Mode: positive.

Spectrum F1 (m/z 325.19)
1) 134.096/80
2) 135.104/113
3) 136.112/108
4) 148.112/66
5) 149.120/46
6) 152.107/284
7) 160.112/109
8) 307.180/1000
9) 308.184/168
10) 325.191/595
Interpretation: Formula C20H25N2O2, ion [M]+. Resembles Spegatrine (CC=C1C[N+]2(C)C3CC1C(CO)C2Cc1c3[nH]c2ccc(O)cc12) but not peak for peak; possibly an isomer. tR 1.3 min.
Peak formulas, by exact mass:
325.191 C20H25N2O2+ precursor
307.180 C20H23N2O+
160.112 C11H14N+
152.107 C9H14NO+
148.112 C10H14N+
136.112 C9H14N+
135.104 C9H13N+•
134.096 C9H12N+

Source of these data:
Organism or sample type: Euphorbiaceae
Acquired on: Q-Exactive Plus
Preparation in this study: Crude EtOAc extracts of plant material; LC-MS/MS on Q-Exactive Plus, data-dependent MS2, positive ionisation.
Setting: New Caledonia
Extract: ethyl acetate
Method: Q-Exactive Plus, ddMS2, positive mode
Material: plant crude extract
Project: New Caledonian Euphorbiaceae part2
MassIVE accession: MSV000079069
